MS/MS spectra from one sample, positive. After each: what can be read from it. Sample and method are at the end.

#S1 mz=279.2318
# MAJOR (15-100%)
57.0705 [C4H9+], 67.0548 [C5H7+], 71.0861 [C5H11+], 81.0704 [C6H9+ loss of C12H22O2], 85.1017 [C6H13+ loss of C12H18O2], 93.0704 [C7H9+ loss of C11H22O2], 95.0859 [C7H11+ loss of C11H20O2], 99.0809 [C6H11O+ loss of C12H20O], 109.1012 [C8H13+ loss of C10H18O2], 113.0963 [C7H13O+ loss of C11H18O], 123.1169 [C9H15+ loss of C9H16O2], 133.1013 [C10H13+ loss of C8H18O2], 149.0233
# MINOR (0-15%)
83.0861 [C6H11+ loss of C12H20O2], 107.0860 [C8H11+ loss of C10H20O2], 121.1015 [C9H13+ loss of C9H18O2], 135.1172 [C10H15+ loss of C8H16O2], 147.1170 [C11H15+ loss of C7H16O2]
Assignment: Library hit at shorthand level: FA 18:2;O | C18H32O3 | [M+H-H2O]+. Only the carbons, unsaturation and extra oxygens of the chain are known. Observed at 292 s.

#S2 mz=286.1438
# MAJOR (15-100%)
135.0441 [C8H7O2+ loss of C9H13NO], 201.0545 [C12H9O3+ loss of C5H11N], 286.1432 [precursor]
# MINOR (0-15%)
64.0033, 64.0071, 69.0704 [C5H9+], 84.0812 [C5H10N+ tetrahydropyridinium (piperidine type)], 95.0854, 112.0759 [C6H10NO+ loss of C11H10O2], 171.0440 [C11H7O2+ loss of C6H13NO], 202.0579, 267.2118
Assignment: Level 2: Piperine | C17H19NO3 | [M+H]+ | O=C(C=CC=Cc1ccc2c(c1)OCO2)N1CCCCC1. Observed at 272 s.

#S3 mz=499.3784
# MAJOR (15-100%)
95.0859 [C7H11+], 109.1014 [C8H13+], 119.0857 [C9H11+], 121.1013 [C9H13+], 133.1012 [C10H13+], 135.1168 [C10H15+], 163.1479 [C12H19+], 189.1637 [C14H21+], 191.1793 [C14H23+], 203.1793 [C15H23+]
# MINOR (0-15%)
81.0704 [C6H9+], 107.0858 [C8H11+], 147.1168 [C11H15+], 149.1324 [C11H17+], 161.1325 [C12H17+], 175.1482 [C13H19+], 201.1635 [C15H21+], 205.1951 [C15H25+]
Assignment: [M+H]+, C32H50O4, CC(=O)OC1CCC2(C)C(CCC3(C)C2CC=C2C4C(C)C(C)CCC4(C(=O)O)CCC23C)C1(C)C, Ursolic acid 3-acetate [level 2] Could also be Oleanolic acid 3-acetate (CC(=O)OC1CCC2(C)C(CCC3(C)C2CC=C2C4CC(C)(C)CCC4(C(=O)O)CCC23C)C1(C)C). Observed at 388 s.

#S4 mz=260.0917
# MAJOR (15-100%)
227.0573 [C13H9NO3+•], 245.0678 [C13H11NO4+•], 260.0912 [precursor]
# MINOR (0-15%)
216.0651 [C12H10NO3+ loss of C2H4O], 228.0613, 244.0601 [C13H10NO4+ loss of CH4], 246.0712
Assignment: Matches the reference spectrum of Skimmianine. Formula C14H13NO4, ion [M+H]+, structure COc1ccc2c(OC)c3ccoc3nc2c1OC. Observed at 199 s.

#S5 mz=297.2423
# MAJOR (15-100%)
64.9448, 67.0548 [C5H7+], 69.0704 [C5H9+], 79.0545 [C6H7+], 81.0703 [C6H9+], 83.0857 [C6H11+], 93.0702 [C7H9+], 95.0858 [C7H11+], 107.0856 [C8H11+ loss of C10H22O3], 109.1015 [C8H13+ loss of C10H20O3], 121.1013 [C9H13+ loss of C9H20O3], 123.1167 [C9H15+ loss of C9H18O3], 133.1009 [C10H13+ loss of C8H20O3], 135.1167 [C10H15+ loss of C8H18O3], 147.1165 [C11H15+ loss of C7H18O3], 236.9837, 261.2202, 279.2307
Assignment: [M+H]+ of C18H32O3. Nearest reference: FA 18:2;O; the fit is partial. Observed at 207 s.

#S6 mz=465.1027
# MAJOR (15-100%)
71.0497 [C4H7O+], 85.0288 [C4H5O2+], 319.0446 [C15H11O8+ loss of C6H10O4]
# MINOR (0-15%)
57.0343 [C3H5O+], 303.0496 [C15H11O7+ loss of C6H10O5], 320.0485, 361.0552 [C17H13O9+ loss of C4H8O3], 446.2626, 447.2639
Assignment: Level 2: Myricitrin | C21H20O12 | [M+H]+ | CC1OC(Oc2c(-c3cc(O)c(O)c(O)c3)oc3cc(O)cc(O)c3c2=O)C(O)C(O)C1O Regioisomers cannot be ruled out by MS2. Observed at 114 s.

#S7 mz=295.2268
# MAJOR (15-100%)
57.0707 [C4H9+], 64.0517, 67.0549 [C5H7+], 69.0705 [C5H9+], 79.0548 [C6H7+], 81.0341 [C5H5O+], 81.0704 [C6H9+], 83.0497 [C5H7O+], 93.0703 [C7H9+], 95.0496 [C6H7O+], 95.0860 [C7H11+], 105.0701 [C8H9+ loss of C10H22O3], 107.0859 [C8H11+ loss of C10H20O3], 109.1014 [C8H13+ loss of C10H18O3], 133.1014 [C10H13+ loss of C8H18O3], 147.1168 [C11H15+ loss of C7H16O3], 151.1117 [C10H15O+ loss of C8H16O2], 165.1274 [C11H17O+ loss of C7H14O2]
Assignment: FA 18:3;O, C18H30O3, [M+H]+ (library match). Observed at 357 s.

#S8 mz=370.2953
# MAJOR (15-100%)
72.0813 [C4H10N+], 123.1168 [C9H15+]
# MINOR (0-15%)
73.0846, 81.0702 [C6H9+], 98.0966 [C6H12N+], 370.2952 [precursor]
Assignment: Neutral formula C21H39NO4 ([M+H]+); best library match Methyl 1,2,2,6,6-pentamethyl-4-piperidinyl sebacate, SMILES C1C(OC(=O)CCCCCCCCC(=O)OC)CC(C)(C)N(C)C1(C)C. Observed at 216 s.

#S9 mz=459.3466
# MAJOR (15-100%)
81.0705 [C6H9+], 95.0861 [C7H11+], 105.0701 [C8H9+], 107.0860 [C8H11+], 109.1015 [C8H13+], 119.0859 [C9H11+], 121.1014 [C9H13+], 133.1013 [C10H13+], 135.1170 [C10H15+], 147.1169 [C11H15+], 161.1327 [C12H17+], 163.1484 [C12H19+], 173.1326 [C13H17+], 175.1485 [C13H19+], 187.1481 [C14H19+], 189.1638 [C14H21+], 191.1796 [C14H23+], 203.1799 [C15H23+]
Assignment: Neutral formula C29H46O4 ([M+H]+); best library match Platanic acid, SMILES CC(=O)C1CCC2(C(=O)O)CCC3(C)C(CCC4C5(C)CCC(O)C(C)(C)C5CCC43C)C12. Observed at 313 s.

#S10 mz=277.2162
# MAJOR (15-100%)
67.0549 [C5H7+], 69.0705 [C5H9+], 79.0548 [C6H7+ loss of C12H22O2], 81.0702 [C6H9+ loss of C12H20O2], 83.0859 [C6H11+ loss of C12H18O2], 91.0546 [C7H7+ loss of C11H22O2], 93.0702 [C7H9+ loss of C11H20O2], 95.0859 [C7H11+ loss of C11H18O2], 105.0701 [C8H9+ loss of C10H20O2], 107.0857 [C8H11+ loss of C10H18O2], 109.1019 [C8H13+ loss of C10H16O2], 119.0856 [C9H11+ loss of C9H18O2], 121.1012 [C9H13+ loss of C9H16O2], 135.1168 [C10H15+ loss of C8H14O2], 149.1324 [C11H17+ loss of C7H12O2], 173.1329, 235.1694 [C15H23O2+ loss of C3H6], 277.2163 [precursor]
Assignment: [M+H-H2O]+ of FA 18:3;O, C18H30O3; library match, given at the level the spectrum supports. Observed at 272 s.

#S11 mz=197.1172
# MAJOR (15-100%)
107.0859 [C8H11+ loss of C3H6O3], 133.1013 [C10H13+ loss of CH2O2 + H2O], 135.1169 [C10H15+ loss of CH2O3], 161.0961 [C11H13O+ loss of 2 H2O], 179.1067 [C11H15O2+ loss of H2O], 197.1172 [precursor]
# MINOR (0-15%)
90.9481, 93.0704 [C7H9+ loss of C4H8O3], 105.0702 [C8H9+ loss of C3H8O3], 109.1016 [C8H13+ loss of C3H4O3], 119.0858 [C9H11+ loss of C2H6O3], 121.0650 [C8H9O+ loss of C3H8O2], 134.9562, 136.1204, 137.0966 [C9H13O+ loss of C2H4O2], 151.1117 [C10H15O+ loss of CH2O2], 174.9846, 180.1103
Assignment: C11H16O3, seen as [M+H]+. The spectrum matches Loliolide, OC1CC(C)(C)C2=CC(=O)OC2(C)C1 (MSI level 2). Observed at 137 s.

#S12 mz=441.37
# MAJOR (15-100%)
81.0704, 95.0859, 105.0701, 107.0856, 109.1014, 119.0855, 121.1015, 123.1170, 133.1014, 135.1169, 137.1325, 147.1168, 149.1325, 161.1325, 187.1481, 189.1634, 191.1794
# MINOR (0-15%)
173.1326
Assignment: Not annotated. Observed at 383 s.

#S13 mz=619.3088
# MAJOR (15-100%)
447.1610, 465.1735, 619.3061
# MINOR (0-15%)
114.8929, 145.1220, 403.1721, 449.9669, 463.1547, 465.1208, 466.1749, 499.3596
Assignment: No annotation. Observed at 333 s.

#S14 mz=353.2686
# MAJOR (15-100%)
67.0549 [C5H7+], 79.0548 [C6H7+], 81.0704 [C6H9+], 93.0704 [C7H9+], 95.0860 [C7H11+], 107.0858 [C8H11+], 109.1015 [C8H13+], 119.0857 [C9H11+], 121.1014 [C9H13+], 123.1169 [C9H15+], 131.0856 [C10H11+], 133.1013 [C10H13+], 135.1169 [C10H15+], 145.1012 [C11H13+], 149.1324 [C11H17+], 159.1169 [C12H15+ loss of C9H22O4], 173.1324 [C13H17+ loss of C8H20O4], 261.2214 [C18H29O+ loss of C3H8O3]
Assignment: [M+H]+ of MG 18:3, C21H36O4; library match, given at the level the spectrum supports. Observed at 342 s.

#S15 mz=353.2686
# MAJOR (15-100%)
63.9846, 63.9884, 67.0549 [C5H7+], 79.0547 [C6H7+], 81.0704 [C6H9+], 93.0703 [C7H9+], 95.0860 [C7H11+], 107.0859 [C8H11+], 109.1016 [C8H13+], 119.0857 [C9H11+], 121.1013 [C9H13+], 131.0857 [C10H11+], 133.1011 [C10H13+], 135.1169 [C10H15+], 145.1008 [C11H13+], 149.1324 [C11H17+], 163.1480 [C12H19+ loss of C9H18O4], 173.1323 [C13H17+ loss of C8H20O4]
Assignment: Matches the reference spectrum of MG 18:3: C21H36O4, ion [M+H]+. Observed at 320 s.

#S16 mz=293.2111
# MAJOR (15-100%)
55.0550 [C4H7+], 67.0549 [C5H7+], 69.0705 [C5H9+], 79.0549 [C6H7+], 81.0704 [C6H9+], 83.0860 [C6H11+], 93.0703 [C7H9+], 95.0496 [C6H7O+ loss of C12H22O2], 95.0860 [C7H11+ loss of C11H18O3], 97.1017 [C7H13+ loss of C11H16O3], 105.0703 [C8H9+ loss of C10H20O3], 107.0858 [C8H11+ loss of C10H18O3], 119.0855 [C9H11+ loss of C9H18O3], 121.1011 [C9H13+ loss of C9H16O3], 133.1011 [C10H13+ loss of C8H16O3], 149.0961 [C10H13O+ loss of C8H16O2], 275.2007 [C18H27O2+ loss of H2O], 293.2112 [precursor]
Assignment: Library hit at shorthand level: FA 18:3;O2 | C18H30O4 | [M+H-H2O]+. Observed at 326 s.

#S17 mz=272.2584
# MAJOR (15-100%)
57.0705 [C4H9+], 62.0607 [C2H8NO+]
# MINOR (0-15%)
58.0657 [C3H8N+], 69.0704 [C5H9+], 71.0861 [C5H11+], 81.0704 [C6H9+ loss of C10H25NO2], 85.1017 [C6H13+ loss of C10H21NO2], 95.0860 [C7H11+ loss of C9H23NO2], 104.0707, 109.1017 [C8H13+ loss of C8H21NO2], 163.1475, 254.2477 [C16H32NO+ loss of H2O], 255.2313, 272.2589 [precursor]
Assignment: Level 3: NAE 14:0 | C16H33NO2 | [M+H]+. Observed at 363 s.

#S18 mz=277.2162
# MAJOR (15-100%)
55.0550 [C4H7+], 67.0549 [C5H7+], 69.0705 [C5H9+], 79.0548 [C6H7+ loss of C12H22O2], 81.0704 [C6H9+ loss of C12H20O2], 93.0703 [C7H9+ loss of C11H20O2], 95.0860 [C7H11+ loss of C11H18O2], 107.0859 [C8H11+ loss of C10H18O2], 109.1015 [C8H13+ loss of C10H16O2], 121.1014 [C9H13+ loss of C9H16O2], 133.1013 [C10H13+ loss of C8H16O2], 135.1169 [C10H15+ loss of C8H14O2], 149.1325 [C11H17+ loss of C7H12O2]
# MINOR (0-15%)
83.0860 [C6H11+ loss of C12H18O2], 91.0547 [C7H7+ loss of C11H22O2], 105.0703 [C8H9+ loss of C10H20O2], 119.0857 [C9H11+ loss of C9H18O2], 147.1168 [C11H15+ loss of C7H14O2]
Assignment: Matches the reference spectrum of FA 18:3;O: C18H30O3, ion [M+H-H2O]+. Observed at 326 s.

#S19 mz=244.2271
# MAJOR (15-100%)
57.0706 [C4H9+ loss of C10H21NO2], 62.0607 [C2H8NO+ loss of C12H22O]
# MINOR (0-15%)
67.0549 [C5H7+ loss of C9H23NO2], 71.0861 [C5H11+ loss of C9H19NO2], 81.0704 [C6H9+ loss of C8H21NO2], 83.0863, 85.1016, 95.0858 [C7H11+ loss of C7H19NO2], 109.1015 [C8H13+ loss of C6H17NO2], 115.9646, 116.9720, 189.0552, 210.8837, 226.2170 [C14H28NO+ loss of H2O], 227.2002 [C14H27O2+ loss of NH3], 228.8953, 233.8998, 238.8788
Assignment: Level 2: N-lauroylethanolamine | C14H29NO2 | [M+H]+ | CCCCCCCCCCCC(=O)NCCO Lipid shorthand: NAE 12:0. Chain isomers are possible. Observed at 307 s.

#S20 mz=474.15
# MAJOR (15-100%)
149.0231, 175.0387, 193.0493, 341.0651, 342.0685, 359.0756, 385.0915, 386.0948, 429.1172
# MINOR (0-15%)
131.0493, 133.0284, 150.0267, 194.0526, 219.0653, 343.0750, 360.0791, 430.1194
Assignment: Unassigned. Observed at 242 s.

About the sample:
Source: Euphorbiaceae
Acquired on: Q-Exactive Plus
Preparation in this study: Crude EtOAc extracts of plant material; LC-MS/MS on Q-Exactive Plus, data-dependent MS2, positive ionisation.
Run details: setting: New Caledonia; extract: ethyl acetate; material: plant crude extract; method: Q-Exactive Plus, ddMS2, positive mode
Title: New Caledonian Euphorbiaceae part2
